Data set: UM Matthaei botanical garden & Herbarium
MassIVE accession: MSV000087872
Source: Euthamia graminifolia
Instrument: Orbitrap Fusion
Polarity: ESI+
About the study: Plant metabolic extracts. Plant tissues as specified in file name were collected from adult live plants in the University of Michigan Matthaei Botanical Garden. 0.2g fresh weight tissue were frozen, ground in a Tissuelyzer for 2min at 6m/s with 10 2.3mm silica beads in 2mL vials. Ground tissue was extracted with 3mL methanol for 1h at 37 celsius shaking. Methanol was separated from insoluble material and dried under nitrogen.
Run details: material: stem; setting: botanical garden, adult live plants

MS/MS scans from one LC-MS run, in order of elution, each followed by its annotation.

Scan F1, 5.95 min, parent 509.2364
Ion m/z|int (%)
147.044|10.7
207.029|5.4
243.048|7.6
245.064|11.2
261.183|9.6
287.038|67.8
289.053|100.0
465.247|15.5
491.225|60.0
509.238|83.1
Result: Ion C24H38NaO10+, likely [M+Na]+ of C24H38O10; structure open.
Annotated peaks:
  m/z 147.044 C9H7O2+
  m/z 207.029 C10H7O5+
  m/z 243.048 C8H12NaO7+
  m/z 245.064 C8H14NaO7+
  m/z 261.183 C15H26NaO2+
  m/z 287.038 C9H12NaO9+
  m/z 289.053 C9H14NaO9+
  m/z 465.247 C23H38NaO8+ loss of CO2
  m/z 491.225 C24H36NaO9+ loss of H2O
  m/z 509.238 C24H38NaO10+ (precursor)

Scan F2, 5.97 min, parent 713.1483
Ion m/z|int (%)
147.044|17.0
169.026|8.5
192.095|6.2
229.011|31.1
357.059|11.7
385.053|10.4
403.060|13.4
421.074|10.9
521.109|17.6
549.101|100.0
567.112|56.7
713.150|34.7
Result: Ion C35H30NaO15+, likely [M+Na]+ of C35H30O15; structure open.
Annotated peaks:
  m/z 147.044 C9H7O2+
  m/z 169.026 C9H6NaO2+
  m/z 229.011 C10H6NaO5+
  m/z 357.059 C16H14NaO8+
  m/z 385.053 C17H14NaO9+
  m/z 421.074 C17H18NaO11+
  m/z 521.109 C27H21O11+
  m/z 549.101 C26H22NaO12+
  m/z 567.112 C26H24NaO13+
  m/z 713.150 C35H30NaO15+ (precursor)

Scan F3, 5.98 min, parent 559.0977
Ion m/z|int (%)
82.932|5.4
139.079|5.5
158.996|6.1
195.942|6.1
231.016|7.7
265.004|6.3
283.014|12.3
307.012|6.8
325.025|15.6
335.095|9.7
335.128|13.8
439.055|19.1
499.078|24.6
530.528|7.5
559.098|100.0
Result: Unassigned.

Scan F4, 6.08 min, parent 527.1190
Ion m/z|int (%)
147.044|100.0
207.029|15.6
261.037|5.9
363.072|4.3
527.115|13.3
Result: Ion C26H23O12+, likely [M+H]+ of C26H22O12; structure open. Class: Organooxygen compounds.
Annotated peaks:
  m/z 147.044 C9H7O2+
  m/z 207.029 C10H7O5+
  m/z 363.072 C17H15O9+
  m/z 527.115 C26H23O12+ (precursor)

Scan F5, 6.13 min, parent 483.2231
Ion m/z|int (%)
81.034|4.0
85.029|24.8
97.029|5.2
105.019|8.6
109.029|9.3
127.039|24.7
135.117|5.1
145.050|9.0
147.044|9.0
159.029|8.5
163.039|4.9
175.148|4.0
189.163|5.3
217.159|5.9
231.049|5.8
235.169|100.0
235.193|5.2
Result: Ion formula C24H35O10+; adduct and structure open. Class: Prenol lipids.
Annotated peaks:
  m/z 81.034 C5H5O+
  m/z 85.029 C4H5O2+
  m/z 97.029 C5H5O2+
  m/z 105.019 C3H5O4+
  m/z 109.029 C6H5O2+
  m/z 127.039 C6H7O3+
  m/z 135.117 C10H15+
  m/z 145.050 C6H9O4+
  m/z 147.044 C9H7O2+
  m/z 159.029 C6H7O5+
  m/z 163.039 C9H7O3+
  m/z 175.148 C13H19+
  m/z 189.163 C14H21+
  m/z 217.159 C15H21O+
  m/z 231.049 C9H11O7+
  m/z 235.169 C15H23O2+

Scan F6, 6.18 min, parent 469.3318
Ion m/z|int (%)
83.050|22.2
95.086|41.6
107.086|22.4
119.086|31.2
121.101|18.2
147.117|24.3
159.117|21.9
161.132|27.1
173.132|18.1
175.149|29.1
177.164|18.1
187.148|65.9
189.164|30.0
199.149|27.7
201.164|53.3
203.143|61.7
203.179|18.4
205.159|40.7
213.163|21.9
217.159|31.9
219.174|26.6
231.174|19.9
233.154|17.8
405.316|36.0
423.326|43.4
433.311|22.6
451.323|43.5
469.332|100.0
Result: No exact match. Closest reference: Asiatic Acid, CC1CCC2(C(=O)O)CCC3(C)C(=CCC4C5(C)CC(O)C(O)C(C)(CO)C5CCC43C)C2C1C ([M+H-H2O]+ 471.3469), shifted by -2.0157 (-H2). That gives C30H45O4+. The formula is firmer than the structure.
Annotated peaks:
  m/z 95.086 C7H11+
  m/z 107.086 C8H11+
  m/z 119.086 C9H11+
  m/z 121.101 C9H13+
  m/z 147.117 C11H15+
  m/z 159.117 C12H15+
  m/z 161.132 C12H17+
  m/z 173.132 C13H17+
  m/z 175.149 C13H19+
  m/z 177.164 C13H21+
  m/z 187.148 C14H19+
  m/z 189.164 C14H21+
  m/z 199.149 C15H19+
  m/z 201.164 C15H21+
  m/z 203.143 C14H19O+
  m/z 205.159 C14H21O+
  m/z 213.163 C16H21+
  m/z 217.159 C15H21O+
  m/z 219.174 C15H23O+
  m/z 405.316 C29H41O+ loss of CH2O2 + H2O
  m/z 423.326 C29H43O2+ loss of CH2O2
  m/z 433.311 C30H41O2+ loss of 2 H2O
  m/z 451.323 C30H43O3+ loss of H2O
  m/z 469.332 C30H45O4+ (precursor)

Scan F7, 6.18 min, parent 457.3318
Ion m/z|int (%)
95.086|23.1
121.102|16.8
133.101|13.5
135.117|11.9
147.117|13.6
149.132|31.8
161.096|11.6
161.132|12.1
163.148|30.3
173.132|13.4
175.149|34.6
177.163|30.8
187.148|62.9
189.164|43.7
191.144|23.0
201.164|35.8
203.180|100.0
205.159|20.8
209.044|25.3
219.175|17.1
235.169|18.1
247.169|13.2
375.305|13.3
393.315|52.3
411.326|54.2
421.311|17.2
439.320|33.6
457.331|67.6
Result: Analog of Maslinic acid (CC1(C)CCC2(C(=O)O)CCC3(C)C(=CCC4C5(C)CC(O)C(O)C(C)(C)C5CCC43C)C2C1); mass difference -16.0313, -CH4. Likely C29H44O4, observed as [M+H]+. The link is tentative.
Annotated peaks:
  m/z 95.086 C7H11+
  m/z 121.102 C9H13+
  m/z 133.101 C10H13+
  m/z 135.117 C10H15+
  m/z 147.117 C11H15+
  m/z 149.132 C11H17+
  m/z 161.132 C12H17+
  m/z 163.148 C12H19+
  m/z 173.132 C13H17+
  m/z 175.149 C13H19+
  m/z 177.163 C13H21+
  m/z 187.148 C14H19+
  m/z 189.164 C14H21+
  m/z 191.144 C13H19O+
  m/z 201.164 C15H21+
  m/z 203.180 C15H23+
  m/z 205.159 C14H21O+
  m/z 219.175 C15H23O+
  m/z 375.305 C28H39+ loss of CH6O4
  m/z 393.315 C28H41O+ loss of CH2O2 + H2O
  m/z 411.326 C28H43O2+ loss of CH2O2
  m/z 421.311 C29H41O2+ loss of 2 H2O
  m/z 457.331 C29H45O4+ (precursor)

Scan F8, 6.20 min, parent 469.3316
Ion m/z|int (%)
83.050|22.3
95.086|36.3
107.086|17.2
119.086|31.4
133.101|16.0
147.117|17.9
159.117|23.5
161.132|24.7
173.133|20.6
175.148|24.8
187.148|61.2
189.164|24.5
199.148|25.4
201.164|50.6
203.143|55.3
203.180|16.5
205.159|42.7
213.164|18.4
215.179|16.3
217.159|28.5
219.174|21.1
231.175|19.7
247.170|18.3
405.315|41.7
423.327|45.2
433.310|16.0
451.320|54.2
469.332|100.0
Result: Level 3: related to the [M+H]+ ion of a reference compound, C=C(C)C1CCC2(C(=O)O)CCC3(C)C(CCC4C5(C)CCC(=O)C(C)(C)C5C(O)CC43C)C12, with -H2 (-2.0157 Da). So [M+H]+ of C30H44O4. The formula is firmer than the structure.
Annotated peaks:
  m/z 95.086 C7H11+
  m/z 107.086 C8H11+
  m/z 119.086 C9H11+
  m/z 133.101 C10H13+
  m/z 147.117 C11H15+
  m/z 159.117 C12H15+
  m/z 161.132 C12H17+
  m/z 173.133 C13H17+
  m/z 175.148 C13H19+
  m/z 187.148 C14H19+
  m/z 189.164 C14H21+
  m/z 199.148 C15H19+
  m/z 201.164 C15H21+
  m/z 203.143 C14H19O+
  m/z 203.180 C15H23+
  m/z 205.159 C14H21O+
  m/z 213.164 C16H21+
  m/z 215.179 C16H23+
  m/z 217.159 C15H21O+
  m/z 219.174 C15H23O+
  m/z 231.175 C16H23O+
  m/z 405.315 C29H41O+ loss of CH2O2 + H2O
  m/z 433.310 C30H41O2+ loss of 2 H2O
  m/z 451.320 C30H43O3+ loss of H2O
  m/z 469.332 C30H45O4+ (precursor)

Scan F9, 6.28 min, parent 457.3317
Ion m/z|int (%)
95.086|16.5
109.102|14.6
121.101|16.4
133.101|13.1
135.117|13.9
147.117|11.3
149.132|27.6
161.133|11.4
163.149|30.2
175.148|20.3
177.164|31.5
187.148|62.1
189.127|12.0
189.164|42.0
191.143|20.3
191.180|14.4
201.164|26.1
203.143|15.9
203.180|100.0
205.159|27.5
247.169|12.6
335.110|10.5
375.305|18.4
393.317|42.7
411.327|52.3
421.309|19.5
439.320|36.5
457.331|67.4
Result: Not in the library, but it fragments like Maslinic acid (CC1(C)CCC2(C(=O)O)CCC3(C)C(=CCC4C5(C)CC(O)C(O)C(C)(C)C5CCC43C)C2C1) offset by -16.0313 = -CH4. That gives C29H44O4 ([M+H]+). The formula is firmer than the structure.
Annotated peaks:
  m/z 95.086 C7H11+
  m/z 109.102 C8H13+
  m/z 121.101 C9H13+
  m/z 133.101 C10H13+
  m/z 135.117 C10H15+
  m/z 147.117 C11H15+
  m/z 149.132 C11H17+
  m/z 161.133 C12H17+
  m/z 163.149 C12H19+
  m/z 175.148 C13H19+
  m/z 177.164 C13H21+
  m/z 187.148 C14H19+
  m/z 189.127 C13H17O+
  m/z 189.164 C14H21+
  m/z 191.143 C13H19O+
  m/z 191.180 C14H23+
  m/z 201.164 C15H21+
  m/z 203.143 C14H19O+
  m/z 203.180 C15H23+
  m/z 205.159 C14H21O+
  m/z 375.305 C28H39+ loss of CH6O4
  m/z 393.317 C28H41O+ loss of CH2O2 + H2O
  m/z 411.327 C28H43O2+ loss of CH2O2
  m/z 457.331 C29H45O4+ (precursor)

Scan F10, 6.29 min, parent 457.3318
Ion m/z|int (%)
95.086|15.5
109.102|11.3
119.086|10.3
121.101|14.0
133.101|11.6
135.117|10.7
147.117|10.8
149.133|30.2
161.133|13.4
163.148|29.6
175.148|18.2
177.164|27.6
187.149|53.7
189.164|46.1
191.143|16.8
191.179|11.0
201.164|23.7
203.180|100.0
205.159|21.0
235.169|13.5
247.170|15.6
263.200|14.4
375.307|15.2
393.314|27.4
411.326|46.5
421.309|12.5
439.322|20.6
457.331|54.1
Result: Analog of Maslinic acid (CC1(C)CCC2(C(=O)O)CCC3(C)C(=CCC4C5(C)CC(O)C(O)C(C)(C)C5CCC43C)C2C1); mass difference -16.0313, -CH4. That gives C29H44O4 ([M+H]+). Treat the relationship as a lead only.
Annotated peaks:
  m/z 95.086 C7H11+
  m/z 109.102 C8H13+
  m/z 119.086 C9H11+
  m/z 121.101 C9H13+
  m/z 133.101 C10H13+
  m/z 135.117 C10H15+
  m/z 147.117 C11H15+
  m/z 149.133 C11H17+
  m/z 161.133 C12H17+
  m/z 163.148 C12H19+
  m/z 175.148 C13H19+
  m/z 177.164 C13H21+
  m/z 187.149 C14H19+
  m/z 189.164 C14H21+
  m/z 191.143 C13H19O+
  m/z 191.179 C14H23+
  m/z 201.164 C15H21+
  m/z 203.180 C15H23+
  m/z 205.159 C14H21O+
  m/z 411.326 C28H43O2+ loss of CH2O2
  m/z 439.322 C29H43O3+ loss of H2O
  m/z 457.331 C29H45O4+ (precursor)

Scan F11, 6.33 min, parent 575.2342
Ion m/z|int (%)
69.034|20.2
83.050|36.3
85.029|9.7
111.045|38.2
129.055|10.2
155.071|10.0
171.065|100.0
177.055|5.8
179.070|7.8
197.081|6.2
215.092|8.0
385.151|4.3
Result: Level 4: C26H39O14+.
Annotated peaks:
  m/z 69.034 C4H5O+
  m/z 83.050 C5H7O+
  m/z 85.029 C4H5O2+
  m/z 111.045 C6H7O2+
  m/z 129.055 C6H9O3+
  m/z 155.071 C8H11O3+
  m/z 171.065 C8H11O4+
  m/z 177.055 C10H9O3+
  m/z 179.070 C10H11O3+
  m/z 197.081 C10H13O4+
  m/z 215.092 C10H15O5+
  m/z 385.151 C18H25O9+

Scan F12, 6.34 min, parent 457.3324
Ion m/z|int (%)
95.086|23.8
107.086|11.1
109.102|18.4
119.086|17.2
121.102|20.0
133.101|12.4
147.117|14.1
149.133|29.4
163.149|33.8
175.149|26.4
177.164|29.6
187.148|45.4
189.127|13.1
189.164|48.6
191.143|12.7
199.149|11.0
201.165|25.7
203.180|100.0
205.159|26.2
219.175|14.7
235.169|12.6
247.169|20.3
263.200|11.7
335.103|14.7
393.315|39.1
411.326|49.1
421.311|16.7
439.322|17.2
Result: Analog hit: Maslinic acid | CC1(C)CCC2(C(=O)O)CCC3(C)C(=CCC4C5(C)CC(O)C(O)C(C)(C)C5CCC43C)C2C1 | [M+H]+ | delta -16.0313 | -CH4. So [M+H]+ of C29H44O4. Treat the relationship as a lead only.
Annotated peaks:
  m/z 95.086 C7H11+
  m/z 107.086 C8H11+
  m/z 109.102 C8H13+
  m/z 119.086 C9H11+
  m/z 121.102 C9H13+
  m/z 133.101 C10H13+
  m/z 147.117 C11H15+
  m/z 149.133 C11H17+
  m/z 163.149 C12H19+
  m/z 175.149 C13H19+
  m/z 177.164 C13H21+
  m/z 187.148 C14H19+
  m/z 189.127 C13H17O+
  m/z 189.164 C14H21+
  m/z 191.143 C13H19O+
  m/z 199.149 C15H19+
  m/z 201.165 C15H21+
  m/z 203.180 C15H23+
  m/z 205.159 C14H21O+
  m/z 219.175 C15H23O+
  m/z 393.315 C28H41O+ loss of CH2O2 + H2O
  m/z 411.326 C28H43O2+ loss of CH2O2
  m/z 421.311 C29H41O2+ loss of 2 H2O

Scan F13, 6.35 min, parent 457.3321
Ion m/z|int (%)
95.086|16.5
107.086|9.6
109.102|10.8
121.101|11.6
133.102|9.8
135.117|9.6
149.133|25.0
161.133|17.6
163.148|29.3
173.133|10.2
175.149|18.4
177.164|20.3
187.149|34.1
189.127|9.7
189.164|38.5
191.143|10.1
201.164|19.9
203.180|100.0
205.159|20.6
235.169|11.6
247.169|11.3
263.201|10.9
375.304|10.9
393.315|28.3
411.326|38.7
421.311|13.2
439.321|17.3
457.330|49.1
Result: Level 3: related to the [M+H]+ ion of Maslinic acid, CC1(C)CCC2(C(=O)O)CCC3(C)C(=CCC4C5(C)CC(O)C(O)C(C)(C)C5CCC43C)C2C1, with -CH4 (-16.0313 Da). So [M+H]+ of C29H44O4. The link is tentative.
Annotated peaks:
  m/z 95.086 C7H11+
  m/z 107.086 C8H11+
  m/z 109.102 C8H13+
  m/z 121.101 C9H13+
  m/z 133.102 C10H13+
  m/z 135.117 C10H15+
  m/z 149.133 C11H17+
  m/z 161.133 C12H17+
  m/z 163.148 C12H19+
  m/z 173.133 C13H17+
  m/z 175.149 C13H19+
  m/z 177.164 C13H21+
  m/z 187.149 C14H19+
  m/z 189.127 C13H17O+
  m/z 189.164 C14H21+
  m/z 191.143 C13H19O+
  m/z 201.164 C15H21+
  m/z 203.180 C15H23+
  m/z 205.159 C14H21O+
  m/z 393.315 C28H41O+ loss of CH2O2 + H2O
  m/z 411.326 C28H43O2+ loss of CH2O2
  m/z 421.311 C29H41O2+ loss of 2 H2O
  m/z 457.330 C29H45O4+ (precursor)

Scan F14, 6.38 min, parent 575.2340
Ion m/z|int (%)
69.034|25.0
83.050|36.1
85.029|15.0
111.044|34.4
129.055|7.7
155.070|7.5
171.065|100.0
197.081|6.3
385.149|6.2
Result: Formula only (level 4): C26H38O14, [M+H]+.
Annotated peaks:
  m/z 69.034 C4H5O+
  m/z 83.050 C5H7O+
  m/z 85.029 C4H5O2+
  m/z 111.044 C6H7O2+
  m/z 129.055 C6H9O3+
  m/z 155.070 C8H11O3+
  m/z 171.065 C8H11O4+
  m/z 197.081 C10H13O4+
  m/z 385.149 C18H25O9+

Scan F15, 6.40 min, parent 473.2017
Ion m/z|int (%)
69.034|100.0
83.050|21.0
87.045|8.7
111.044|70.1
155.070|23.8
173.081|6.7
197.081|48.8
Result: Ion formula C22H33O11+; adduct and structure open. This ion alone may not settle the call.
Annotated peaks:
  m/z 69.034 C4H5O+
  m/z 83.050 C5H7O+
  m/z 87.045 C4H7O2+
  m/z 111.044 C6H7O2+
  m/z 155.070 C8H11O3+
  m/z 173.081 C8H13O4+
  m/z 197.081 C10H13O4+

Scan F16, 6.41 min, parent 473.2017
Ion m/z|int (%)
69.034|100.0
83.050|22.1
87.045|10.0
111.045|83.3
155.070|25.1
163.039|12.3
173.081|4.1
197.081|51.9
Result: Ion formula C22H33O11+; adduct and structure open. This ion alone may not settle the call.
Annotated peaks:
  m/z 69.034 C4H5O+
  m/z 83.050 C5H7O+
  m/z 87.045 C4H7O2+
  m/z 111.045 C6H7O2+
  m/z 155.070 C8H11O3+
  m/z 163.039 C9H7O3+
  m/z 173.081 C8H13O4+
  m/z 197.081 C10H13O4+

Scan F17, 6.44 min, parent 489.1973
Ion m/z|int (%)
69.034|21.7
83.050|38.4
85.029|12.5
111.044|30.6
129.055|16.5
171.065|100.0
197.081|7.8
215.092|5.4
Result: Ion formula C22H33O12+; adduct and structure open.
Annotated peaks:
  m/z 69.034 C4H5O+
  m/z 83.050 C5H7O+
  m/z 85.029 C4H5O2+
  m/z 111.044 C6H7O2+
  m/z 129.055 C6H9O3+
  m/z 171.065 C8H11O4+
  m/z 197.081 C10H13O4+
  m/z 215.092 C10H15O5+

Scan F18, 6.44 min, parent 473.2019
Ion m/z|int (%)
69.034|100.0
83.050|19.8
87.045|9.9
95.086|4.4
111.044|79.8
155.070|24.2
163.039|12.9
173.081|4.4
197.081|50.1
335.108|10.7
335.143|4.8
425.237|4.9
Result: Ion formula C22H33O11+; adduct and structure open. This ion alone may not settle the call.
Annotated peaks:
  m/z 69.034 C4H5O+
  m/z 83.050 C5H7O+
  m/z 87.045 C4H7O2+
  m/z 95.086 C7H11+
  m/z 111.044 C6H7O2+
  m/z 155.070 C8H11O3+
  m/z 163.039 C9H7O3+
  m/z 173.081 C8H13O4+
  m/z 197.081 C10H13O4+

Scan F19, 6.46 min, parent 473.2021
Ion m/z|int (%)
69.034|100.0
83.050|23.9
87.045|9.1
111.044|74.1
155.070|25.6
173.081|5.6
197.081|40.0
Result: Ion formula C22H33O11+; adduct and structure open. This ion alone may not settle the call.
Annotated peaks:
  m/z 69.034 C4H5O+
  m/z 83.050 C5H7O+
  m/z 87.045 C4H7O2+
  m/z 111.044 C6H7O2+
  m/z 155.070 C8H11O3+
  m/z 173.081 C8H13O4+
  m/z 197.081 C10H13O4+

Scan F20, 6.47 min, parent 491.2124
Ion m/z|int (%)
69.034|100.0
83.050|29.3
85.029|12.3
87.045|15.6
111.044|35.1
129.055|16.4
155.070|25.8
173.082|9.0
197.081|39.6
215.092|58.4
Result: Ion formula C22H35O12+; adduct and structure open.
Annotated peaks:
  m/z 69.034 C4H5O+
  m/z 83.050 C5H7O+
  m/z 85.029 C4H5O2+
  m/z 87.045 C4H7O2+
  m/z 111.044 C6H7O2+
  m/z 129.055 C6H9O3+
  m/z 155.070 C8H11O3+
  m/z 173.082 C8H13O4+
  m/z 197.081 C10H13O4+
  m/z 215.092 C10H15O5+

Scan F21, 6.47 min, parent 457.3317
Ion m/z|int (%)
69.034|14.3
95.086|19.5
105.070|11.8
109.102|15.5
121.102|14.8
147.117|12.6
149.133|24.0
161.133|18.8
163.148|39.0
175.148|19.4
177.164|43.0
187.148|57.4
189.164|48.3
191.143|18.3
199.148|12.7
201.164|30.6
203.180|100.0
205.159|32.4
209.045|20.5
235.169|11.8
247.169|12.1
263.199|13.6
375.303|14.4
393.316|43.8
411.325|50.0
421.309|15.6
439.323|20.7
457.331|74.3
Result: Level 3: related to the [M+H]+ ion of Maslinic acid, CC1(C)CCC2(C(=O)O)CCC3(C)C(=CCC4C5(C)CC(O)C(O)C(C)(C)C5CCC43C)C2C1, with -CH4 (-16.0313 Da). Likely C29H44O4, observed as [M+H]+. The scaffold is a hypothesis.
Annotated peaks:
  m/z 95.086 C7H11+
  m/z 105.070 C8H9+
  m/z 109.102 C8H13+
  m/z 121.102 C9H13+
  m/z 147.117 C11H15+
  m/z 149.133 C11H17+
  m/z 161.133 C12H17+
  m/z 163.148 C12H19+
  m/z 175.148 C13H19+
  m/z 177.164 C13H21+
  m/z 187.148 C14H19+
  m/z 189.164 C14H21+
  m/z 191.143 C13H19O+
  m/z 199.148 C15H19+
  m/z 201.164 C15H21+
  m/z 203.180 C15H23+
  m/z 205.159 C14H21O+
  m/z 393.316 C28H41O+ loss of CH2O2 + H2O
  m/z 411.325 C28H43O2+ loss of CH2O2
  m/z 439.323 C29H43O3+ loss of H2O
  m/z 457.331 C29H45O4+ (precursor)

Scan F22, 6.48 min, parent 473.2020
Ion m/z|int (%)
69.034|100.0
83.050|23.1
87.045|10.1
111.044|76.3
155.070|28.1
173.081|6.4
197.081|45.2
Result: Ion formula C22H33O11+; adduct and structure open. This ion alone may not settle the call.
Annotated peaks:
  m/z 69.034 C4H5O+
  m/z 83.050 C5H7O+
  m/z 87.045 C4H7O2+
  m/z 111.044 C6H7O2+
  m/z 155.070 C8H11O3+
  m/z 173.081 C8H13O4+
  m/z 197.081 C10H13O4+
